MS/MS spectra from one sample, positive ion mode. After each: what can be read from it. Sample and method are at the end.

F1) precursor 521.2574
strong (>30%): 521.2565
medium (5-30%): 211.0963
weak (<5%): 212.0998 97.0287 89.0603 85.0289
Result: No annotation. RT 2.3 min.

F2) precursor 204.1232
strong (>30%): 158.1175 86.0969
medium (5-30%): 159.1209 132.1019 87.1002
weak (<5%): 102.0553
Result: Ion formula C9H18NO4+; adduct and structure open. Confidence 1.00. RT 2.3 min.
Annotated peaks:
  86.0969 C5H12N+
  102.0553 C4H8NO2+
  132.1019 C6H14NO2+ (loss of C3H4O2)
  158.1175 C8H16NO2+ (loss of CH2O2)

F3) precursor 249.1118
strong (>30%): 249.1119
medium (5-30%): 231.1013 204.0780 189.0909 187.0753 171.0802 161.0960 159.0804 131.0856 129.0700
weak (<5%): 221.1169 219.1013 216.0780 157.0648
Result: Ion formula C14H17O4+; adduct and structure open. Confidence 1.00. RT 2.4 min.
Annotated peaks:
  129.0700 C10H9+
  131.0856 C10H11+
  157.0648 C11H9O+ (loss of C3H8O3)
  159.0804 C11H11O+ (loss of C3H6O3)
  161.0960 C11H13O+ (loss of C3H4O3)
  171.0802 C12H11O+ (loss of C2H6O3)
  187.0753 C12H11O2+ (loss of C2H6O2)
  189.0909 C12H13O2+ (loss of C2H4O2)
  204.0780 C12H12O3+•
  216.0780 C13H12O3+•
  219.1013 C13H15O3+ (loss of CH2O)
  221.1169 C13H17O3+ (loss of CO)
  231.1013 C14H15O3+ (loss of H2O)
  249.1119 C14H17O4+ precursor

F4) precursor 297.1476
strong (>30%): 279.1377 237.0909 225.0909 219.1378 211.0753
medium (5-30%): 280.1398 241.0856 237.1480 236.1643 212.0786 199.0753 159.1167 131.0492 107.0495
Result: Likely formula C19H20O3 ([M+H]+, ion C19H21O3+). Confidence 0.95. RT 2.4 min.
Annotated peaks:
  107.0495 C7H7O+
  131.0492 C9H7O+
  159.1167 C12H15+
  199.0753 C13H11O2+ (loss of C6H10O)
  211.0753 C14H11O2+ (loss of C5H10O)
  225.0909 C15H13O2+ (loss of C4H8O)
  237.0909 C16H13O2+ (loss of C3H8O)
  241.0856 C15H13O3+ (loss of C4H8)
  279.1377 C19H19O2+ (loss of H2O)
Possible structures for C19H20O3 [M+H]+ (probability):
  Acerogenin L, O=C1CCCCc2ccc(cc2)Oc2cc(ccc2O)CC1 6%
  Oc1ccc2cc1Oc1ccc(cc1)CCC(O)CCC=C2 (in silico) 4%
  something else 90%

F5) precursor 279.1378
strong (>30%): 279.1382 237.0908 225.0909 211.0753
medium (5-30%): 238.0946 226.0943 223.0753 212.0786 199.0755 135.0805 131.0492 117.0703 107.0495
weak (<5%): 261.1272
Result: Ion formula C19H19O2+; adduct and structure open. Confidence 0.96. RT 2.4 min.
Annotated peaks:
  107.0495 C7H7O+
  117.0703 C9H9+
  131.0492 C9H7O+
  135.0805 C9H11O+
  199.0755 C13H11O2+ (loss of C6H8)
  211.0753 C14H11O2+ (loss of C5H8)
  223.0753 C15H11O2+ (loss of C4H8)
  225.0909 C15H13O2+ (loss of C4H6)
  237.0908 C16H13O2+ (loss of C3H6)
  261.1272 C19H17O+ (loss of H2O)
  279.1382 C19H19O2+ precursor

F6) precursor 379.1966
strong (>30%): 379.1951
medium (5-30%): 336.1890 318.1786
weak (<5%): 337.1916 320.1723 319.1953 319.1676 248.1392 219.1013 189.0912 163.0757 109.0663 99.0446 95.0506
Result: No annotation. RT 2.4 min.

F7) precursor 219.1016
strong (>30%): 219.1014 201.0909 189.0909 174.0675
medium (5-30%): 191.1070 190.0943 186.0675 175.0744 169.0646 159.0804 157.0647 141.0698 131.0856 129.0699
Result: Ion formula C13H15O3+; adduct and structure open. Confidence 1.00. RT 2.5 min.
Annotated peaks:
  129.0699 C10H9+ (loss of C3H6O3)
  131.0856 C10H11+ (loss of C3H4O3)
  141.0698 C11H9+ (loss of C2H6O3)
  157.0647 C11H9O+ (loss of C2H6O2)
  159.0804 C11H11O+ (loss of C2H4O2)
  169.0646 C12H9O+ (loss of CH6O2)
  174.0675 C11H10O2+•
  189.0909 C12H13O2+ (loss of CH2O)
  191.1070 C12H15O2+ (loss of CO)
  201.0909 C13H13O2+ (loss of H2O)
  219.1014 C13H15O3+ precursor

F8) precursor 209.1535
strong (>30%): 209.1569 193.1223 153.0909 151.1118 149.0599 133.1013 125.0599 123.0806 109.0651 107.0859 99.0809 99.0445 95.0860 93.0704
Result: Ion formula C13H21O2+; adduct and structure open. Confidence 1.00. RT 2.5 min.
Annotated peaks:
  93.0704 C7H9+
  95.0860 C7H11+
  99.0445 C5H7O2+
  99.0809 C6H11O+
  107.0859 C8H11+
  109.0651 C7H9O+
  125.0599 C7H9O2+ (loss of C6H12)
  133.1013 C10H13+ (loss of C3H8O2)
  151.1118 C10H15O+ (loss of C3H6O)
  153.0909 C9H13O2+ (loss of C4H8)
  193.1223 C12H17O2+ (loss of CH4)

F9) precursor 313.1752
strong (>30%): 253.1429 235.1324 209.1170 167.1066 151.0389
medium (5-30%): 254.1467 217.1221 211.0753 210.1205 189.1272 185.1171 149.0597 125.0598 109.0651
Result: Ion formula C15H25N2O5+; adduct and structure open. This ion alone may not settle the call. Confidence 0.93. RT 2.5 min.
Annotated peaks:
  109.0651 C7H9O+
  125.0598 C7H9O2+
  149.0597 C9H9O2+
  151.0389 C8H7O3+
  167.1066 C10H15O2+
  185.1171 C10H17O3+
  189.1272 C13H17O+
  209.1170 C12H17O3+
  217.1221 C14H17O2+ (loss of CH8N2O3)
  235.1324 C14H19O3+ (loss of CH6N2O2)
  253.1429 C14H21O4+ (loss of CH4N2O)

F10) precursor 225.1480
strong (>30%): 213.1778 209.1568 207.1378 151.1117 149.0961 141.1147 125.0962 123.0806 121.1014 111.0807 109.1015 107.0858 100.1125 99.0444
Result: Likely formula C13H20O3 ([M+H]+, ion C13H21O3+). Confidence 0.95. RT 2.5 min.
Annotated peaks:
  99.0444 C5H7O2+
  107.0858 C8H11+
  109.1015 C8H13+
  111.0807 C7H11O+
  149.0961 C10H13O+ (loss of C3H8O2)
  151.1117 C10H15O+ (loss of C3H6O2)
  207.1378 C13H19O2+ (loss of H2O)

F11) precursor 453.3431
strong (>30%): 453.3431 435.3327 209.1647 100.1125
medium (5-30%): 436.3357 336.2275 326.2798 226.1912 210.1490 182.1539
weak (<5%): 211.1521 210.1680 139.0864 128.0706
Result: Ion formula C24H45N4O4+; adduct and structure open. Confidence 1.00. RT 2.5 min.
Annotated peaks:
  100.1125 C6H14N+
  128.0706 C6H10NO2+
  139.0864 C7H11N2O+
  182.1539 C11H20NO+
  209.1647 C12H21N2O+
  210.1490 C12H20NO2+
  226.1912 C12H24N3O+
  326.2798 C18H36N3O2+
  336.2275 C18H30N3O3+
  435.3327 C24H43N4O3+ (loss of H2O)
  453.3431 C24H45N4O4+ precursor

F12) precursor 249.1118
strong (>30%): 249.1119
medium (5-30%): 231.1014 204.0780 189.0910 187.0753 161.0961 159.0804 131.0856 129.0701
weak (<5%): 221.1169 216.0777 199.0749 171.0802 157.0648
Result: Ion formula C14H17O4+; adduct and structure open. Confidence 1.00. RT 2.6 min.
Annotated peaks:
  129.0701 C10H9+
  131.0856 C10H11+
  157.0648 C11H9O+ (loss of C3H8O3)
  159.0804 C11H11O+ (loss of C3H6O3)
  161.0961 C11H13O+ (loss of C3H4O3)
  171.0802 C12H11O+ (loss of C2H6O3)
  187.0753 C12H11O2+ (loss of C2H6O2)
  189.0910 C12H13O2+ (loss of C2H4O2)
  199.0749 C13H11O2+ (loss of CH6O2)
  204.0780 C12H12O3+•
  216.0777 C13H12O3+•
  221.1169 C13H17O3+ (loss of CO)
  231.1014 C14H15O3+ (loss of H2O)
  249.1119 C14H17O4+ precursor

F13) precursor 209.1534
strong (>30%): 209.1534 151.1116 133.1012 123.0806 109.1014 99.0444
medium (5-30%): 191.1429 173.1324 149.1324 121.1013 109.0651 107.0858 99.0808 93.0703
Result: Ion formula C13H21O2+; adduct and structure open. Confidence 1.00. RT 2.6 min.
Annotated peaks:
  93.0703 C7H9+
  99.0444 C5H7O2+
  99.0808 C6H11O+
  107.0858 C8H11+
  109.0651 C7H9O+
  109.1014 C8H13+
  133.1012 C10H13+ (loss of C3H8O2)
  149.1324 C11H17+ (loss of C2H4O2)
  151.1116 C10H15O+ (loss of C3H6O)
  173.1324 C13H17+ (loss of 2 H2O)
  191.1429 C13H19O+ (loss of H2O)
  209.1534 C13H21O2+ precursor

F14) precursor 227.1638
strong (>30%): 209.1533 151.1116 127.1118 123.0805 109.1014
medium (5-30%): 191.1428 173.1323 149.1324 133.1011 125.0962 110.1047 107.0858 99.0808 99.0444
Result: Ion formula C13H23O3+; adduct and structure open. Confidence 1.00. RT 2.6 min.
Annotated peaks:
  99.0444 C5H7O2+
  99.0808 C6H11O+
  107.0858 C8H11+
  109.1014 C8H13+
  127.1118 C8H15O+
  133.1011 C10H13+ (loss of C3H10O3)
  149.1324 C11H17+ (loss of C2H6O3)
  151.1116 C10H15O+ (loss of C3H8O2)
  173.1323 C13H17+ (loss of 3 H2O)
  191.1428 C13H19O+ (loss of 2 H2O)
  209.1533 C13H21O2+ (loss of H2O)

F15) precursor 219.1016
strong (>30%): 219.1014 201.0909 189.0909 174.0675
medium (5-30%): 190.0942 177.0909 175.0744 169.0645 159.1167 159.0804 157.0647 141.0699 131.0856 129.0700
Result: Ion formula C13H15O3+; adduct and structure open. Possibly formed in the source. Confidence 1.00. RT 2.6 min.
Annotated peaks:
  129.0700 C10H9+ (loss of C3H6O3)
  131.0856 C10H11+ (loss of C3H4O3)
  141.0699 C11H9+ (loss of C2H6O3)
  157.0647 C11H9O+ (loss of C2H6O2)
  159.0804 C11H11O+ (loss of C2H4O2)
  169.0645 C12H9O+ (loss of CH6O2)
  174.0675 C11H10O2+•
  177.0909 C11H13O2+ (loss of C2H2O)
  189.0909 C12H13O2+ (loss of CH2O)
  201.0909 C13H13O2+ (loss of H2O)
  219.1014 C13H15O3+ precursor

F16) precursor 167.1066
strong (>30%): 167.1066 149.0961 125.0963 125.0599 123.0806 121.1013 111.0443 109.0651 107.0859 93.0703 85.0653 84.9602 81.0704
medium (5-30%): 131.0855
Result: Ion formula C10H15O2+; adduct and structure open. Confidence 1.00. RT 2.6 min.
Annotated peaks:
  81.0704 C6H9+ (loss of C4H6O2)
  85.0653 C5H9O+ (loss of C5H6O)
  93.0703 C7H9+ (loss of C3H6O2)
  107.0859 C8H11+ (loss of C2H4O2)
  109.0651 C7H9O+ (loss of C3H6O)
  111.0443 C6H7O2+ (loss of C4H8)
  125.0599 C7H9O2+ (loss of C3H6)
  131.0855 C10H11+ (loss of 2 H2O)
  149.0961 C10H13O+ (loss of H2O)
  167.1066 C10H15O2+ precursor

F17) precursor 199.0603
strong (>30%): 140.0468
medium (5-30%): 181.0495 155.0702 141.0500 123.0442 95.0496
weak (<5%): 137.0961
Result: Syringic acid, C9H10O5, [M+H]+, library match (level 2). SMILES COc1cc(C(=O)O)cc(OC)c1O. RT 2.6 min.
Annotated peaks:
  95.0496 C6H7O+
  123.0442 C7H7O2+ (loss of C2H4O3)
  140.0468 C7H8O3+•
  155.0702 C8H11O3+ (loss of CO2)
  181.0495 C9H9O4+ (loss of H2O)

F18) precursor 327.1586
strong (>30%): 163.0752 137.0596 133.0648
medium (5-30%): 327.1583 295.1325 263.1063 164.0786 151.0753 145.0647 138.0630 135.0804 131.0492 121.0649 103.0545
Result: Ion formula C20H23O4+; adduct and structure open. Confidence 1.00. RT 2.6 min.
Annotated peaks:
  103.0545 C8H7+
  121.0649 C8H9O+
  131.0492 C9H7O+
  133.0648 C9H9O+
  135.0804 C9H11O+
  137.0596 C8H9O2+
  145.0647 C10H9O+
  151.0753 C9H11O2+
  163.0752 C10H11O2+
  263.1063 C18H15O2+ (loss of C2H8O2)
  295.1325 C19H19O3+ (loss of CH4O)
  327.1583 C20H23O4+ precursor

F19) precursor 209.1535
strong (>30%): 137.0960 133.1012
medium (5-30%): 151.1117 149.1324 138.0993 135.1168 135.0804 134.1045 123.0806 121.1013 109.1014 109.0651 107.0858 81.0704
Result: Ion formula C13H21O2+; adduct and structure open. Confidence 1.00. RT 2.7 min.
Annotated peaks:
  81.0704 C6H9+
  107.0858 C8H11+
  109.0651 C7H9O+
  109.1014 C8H13+
  133.1012 C10H13+ (loss of C3H8O2)
  135.0804 C9H11O+ (loss of C4H10O)
  135.1168 C10H15+ (loss of C3H6O2)
  137.0960 C9H13O+ (loss of C4H8O)
  149.1324 C11H17+ (loss of C2H4O2)
  151.1117 C10H15O+ (loss of C3H6O)

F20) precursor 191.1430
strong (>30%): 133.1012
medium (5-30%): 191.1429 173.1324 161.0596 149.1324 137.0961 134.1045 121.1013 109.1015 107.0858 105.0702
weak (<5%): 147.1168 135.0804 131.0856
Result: Ion formula C13H19O+; adduct and structure open. Confidence 1.00. RT 2.7 min.
Annotated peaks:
  105.0702 C8H9+ (loss of C5H10O)
  107.0858 C8H11+ (loss of C5H8O)
  109.1015 C8H13+ (loss of C5H6O)
  131.0856 C10H11+ (loss of C3H8O)
  133.1012 C10H13+ (loss of C3H6O)
  135.0804 C9H11O+ (loss of C4H8)
  137.0961 C9H13O+ (loss of C4H6)
  147.1168 C11H15+ (loss of C2H4O)
  149.1324 C11H17+ (loss of C2H2O)
  173.1324 C13H17+ (loss of H2O)
  191.1429 C13H19O+ precursor

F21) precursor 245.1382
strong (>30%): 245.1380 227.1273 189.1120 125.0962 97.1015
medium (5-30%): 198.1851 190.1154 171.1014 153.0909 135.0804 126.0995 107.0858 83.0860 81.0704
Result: Ion formula C12H21O5+; adduct and structure open. Confidence 0.99. RT 2.7 min.
Annotated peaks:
  81.0704 C6H9+
  83.0860 C6H11+
  97.1015 C7H13+
  107.0858 C8H11+
  135.0804 C9H11O+
  153.0909 C9H13O2+ (loss of C3H8O3)
  171.1014 C9H15O3+ (loss of C3H6O2)
  189.1120 C9H17O4+ (loss of C3H4O)
  227.1273 C12H19O4+ (loss of H2O)
  245.1380 C12H21O5+ precursor

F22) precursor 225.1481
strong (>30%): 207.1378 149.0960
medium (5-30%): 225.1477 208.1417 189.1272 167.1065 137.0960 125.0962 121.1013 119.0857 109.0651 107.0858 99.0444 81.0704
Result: Ion formula C13H21O3+; adduct and structure open. Confidence 1.00. RT 2.7 min.
Annotated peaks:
  81.0704 C6H9+
  99.0444 C5H7O2+
  107.0858 C8H11+
  109.0651 C7H9O+
  119.0857 C9H11+
  137.0960 C9H13O+ (loss of C4H8O2)
  149.0960 C10H13O+ (loss of C3H8O2)
  167.1065 C10H15O2+ (loss of C3H6O)
  189.1272 C13H17O+ (loss of 2 H2O)
  207.1378 C13H19O2+ (loss of H2O)
  225.1477 C13H21O3+ precursor

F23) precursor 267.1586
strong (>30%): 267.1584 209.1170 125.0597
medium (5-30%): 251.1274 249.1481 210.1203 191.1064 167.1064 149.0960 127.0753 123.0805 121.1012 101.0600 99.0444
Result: Ion formula C15H23O4+; adduct and structure open. Confidence 1.00. RT 2.7 min.
Annotated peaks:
  99.0444 C5H7O2+
  101.0600 C5H9O2+
  125.0597 C7H9O2+
  127.0753 C7H11O2+
  149.0960 C10H13O+
  167.1064 C10H15O2+
  191.1064 C12H15O2+ (loss of C3H8O2)
  209.1170 C12H17O3+ (loss of C3H6O)
  249.1481 C15H21O3+ (loss of H2O)
  251.1274 C14H19O4+ (loss of CH4)
  267.1584 C15H23O4+ precursor

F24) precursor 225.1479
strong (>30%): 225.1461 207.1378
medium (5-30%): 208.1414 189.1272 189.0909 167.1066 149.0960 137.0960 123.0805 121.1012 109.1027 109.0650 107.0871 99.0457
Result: Likely formula C13H20O3 ([M+H]+, ion C13H21O3+). Confidence 0.91. RT 2.8 min.
Annotated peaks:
  109.0650 C7H9O+
  137.0960 C9H13O+ (loss of C4H8O2)
  149.0960 C10H13O+ (loss of C3H8O2)
  167.1066 C10H15O2+ (loss of C3H6O)
  189.1272 C13H17O+ (loss of 2 H2O)
  207.1378 C13H19O2+ (loss of H2O)

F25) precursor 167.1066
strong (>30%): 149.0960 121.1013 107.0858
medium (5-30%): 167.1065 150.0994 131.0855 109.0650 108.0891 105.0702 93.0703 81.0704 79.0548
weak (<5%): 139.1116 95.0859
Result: Ion formula C10H15O2+; adduct and structure open. Confidence 1.00. RT 2.9 min.
Annotated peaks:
  79.0548 C6H7+ (loss of C4H8O2)
  81.0704 C6H9+ (loss of C4H6O2)
  93.0703 C7H9+ (loss of C3H6O2)
  95.0859 C7H11+ (loss of C3H4O2)
  105.0702 C8H9+ (loss of C2H6O2)
  107.0858 C8H11+ (loss of C2H4O2)
  109.0650 C7H9O+ (loss of C3H6O)
  131.0855 C10H11+ (loss of 2 H2O)
  139.1116 C9H15O+ (loss of CO)
  149.0960 C10H13O+ (loss of H2O)
  167.1065 C10H15O2+ precursor

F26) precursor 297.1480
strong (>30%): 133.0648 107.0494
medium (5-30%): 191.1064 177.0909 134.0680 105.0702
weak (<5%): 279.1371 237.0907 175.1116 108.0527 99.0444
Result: Ion formula C19H21O3+; adduct and structure open. Confidence 1.00. RT 2.9 min.
Annotated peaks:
  105.0702 C8H9+
  107.0494 C7H7O+
  133.0648 C9H9O+
  177.0909 C11H13O2+
  191.1064 C12H15O2+
  237.0907 C16H13O2+ (loss of C3H8O)

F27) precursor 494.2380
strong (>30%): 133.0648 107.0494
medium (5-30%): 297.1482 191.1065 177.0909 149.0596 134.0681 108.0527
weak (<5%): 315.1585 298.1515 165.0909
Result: Putatively 1,7-bis(4-hydroxyphenyl)-5-[(2R,3R,4S,5S,6R)-3,4,5-trihydroxy-6-(hydroxymethyl)oxan-2-yl]oxyheptan-3-one (C25H32O9, [M+NH4]+): O=C(CCc1ccc(O)cc1)CC(CCc1ccc(O)cc1)OC1OC(CO)C(O)C(O)C1O Stereochemistry is not determined. RT 2.9 min.
Annotated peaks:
  107.0494 C7H7O+
  133.0648 C9H9O+
  149.0596 C9H9O2+
  165.0909 C10H13O2+
  177.0909 C11H13O2+
  191.1065 C12H15O2+
  297.1482 C19H21O3+
  315.1585 C19H23O4+

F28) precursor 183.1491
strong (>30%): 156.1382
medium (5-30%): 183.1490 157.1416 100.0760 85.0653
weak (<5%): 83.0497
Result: Likely formula C10H18N2O ([M+H]+, ion C10H19N2O+). Confidence 0.99. RT 2.9 min.
Annotated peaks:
  85.0653 C5H9O+ (loss of C5H10N2)
  100.0760 C5H10NO+ (loss of C5H9N)
  156.1382 C9H18NO+ (loss of HCN)
  183.1490 C10H19N2O+ precursor

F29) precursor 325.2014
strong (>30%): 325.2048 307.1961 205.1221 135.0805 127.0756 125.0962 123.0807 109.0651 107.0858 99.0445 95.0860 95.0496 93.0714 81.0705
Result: Unassigned. RT 3.1 min.

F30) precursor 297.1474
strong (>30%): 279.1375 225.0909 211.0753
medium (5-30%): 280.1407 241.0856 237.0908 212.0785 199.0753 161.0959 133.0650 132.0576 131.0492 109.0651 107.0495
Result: Likely formula C19H20O3 ([M+H]+, ion C19H21O3+). Confidence 0.98. RT 3.1 min.
Annotated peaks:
  107.0495 C7H7O+
  109.0651 C7H9O+
  131.0492 C9H7O+
  132.0576 C9H8O+•
  133.0650 C9H9O+
  161.0959 C11H13O+
  199.0753 C13H11O2+ (loss of C6H10O)
  211.0753 C14H11O2+ (loss of C5H10O)
  225.0909 C15H13O2+ (loss of C4H8O)
  237.0908 C16H13O2+ (loss of C3H8O)
  241.0856 C15H13O3+ (loss of C4H8)
  279.1375 C19H19O2+ (loss of H2O)
Possible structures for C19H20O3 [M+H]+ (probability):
  Acerogenin L, O=C1CCCCc2ccc(cc2)Oc2cc(ccc2O)CC1 6%
  Oc1ccc2cc1Oc1ccc(cc1)CCC(O)CCC=C2 (in silico) 4%
  something else 90%

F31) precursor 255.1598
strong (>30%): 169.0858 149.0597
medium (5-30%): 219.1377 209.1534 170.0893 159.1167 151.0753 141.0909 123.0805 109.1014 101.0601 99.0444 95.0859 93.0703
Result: Likely formula C14H22O4 ([M+H]+, ion C14H23O4+). Confidence 0.92. RT 3.1 min.
Annotated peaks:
  93.0703 C7H9+
  95.0859 C7H11+
  99.0444 C5H7O2+
  101.0601 C5H9O2+
  109.1014 C8H13+
  141.0909 C8H13O2+
  151.0753 C9H11O2+
  159.1167 C12H15+ (loss of C2H8O4)
  169.0858 C9H13O3+ (loss of C5H10O)
  209.1534 C13H21O2+ (loss of CH2O2)
  219.1377 C14H19O2+ (loss of 2 H2O)

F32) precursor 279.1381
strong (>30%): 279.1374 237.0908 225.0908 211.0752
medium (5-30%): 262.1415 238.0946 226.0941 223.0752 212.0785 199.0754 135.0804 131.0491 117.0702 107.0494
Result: Ion formula C19H19O2+; adduct and structure open. Confidence 0.99. Possibly an in-source product of F30. RT 3.1 min.
Annotated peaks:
  107.0494 C7H7O+
  117.0702 C9H9+
  131.0491 C9H7O+
  135.0804 C9H11O+
  199.0754 C13H11O2+ (loss of C6H8)
  211.0752 C14H11O2+ (loss of C5H8)
  223.0752 C15H11O2+ (loss of C4H8)
  225.0908 C15H13O2+ (loss of C4H6)
  237.0908 C16H13O2+ (loss of C3H6)
  279.1374 C19H19O2+ precursor

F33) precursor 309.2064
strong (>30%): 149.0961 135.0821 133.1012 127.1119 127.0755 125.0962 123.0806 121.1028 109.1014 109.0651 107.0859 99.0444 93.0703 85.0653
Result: Ion formula C18H29O4+; adduct and structure open. Confidence 1.00. RT 3.1 min.
Annotated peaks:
  85.0653 C5H9O+
  93.0703 C7H9+
  99.0444 C5H7O2+
  107.0859 C8H11+
  109.0651 C7H9O+
  109.1014 C8H13+
  127.0755 C7H11O2+
  127.1119 C8H15O+
  133.1012 C10H13+
  149.0961 C10H13O+

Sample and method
Study organism: Bike
MS platform: Q Exactive
Preparation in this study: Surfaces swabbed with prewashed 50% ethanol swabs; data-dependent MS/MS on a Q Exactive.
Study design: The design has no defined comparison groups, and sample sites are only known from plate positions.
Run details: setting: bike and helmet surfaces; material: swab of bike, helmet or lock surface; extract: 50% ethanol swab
Title: Wide MS Course Human Habitat Group 1
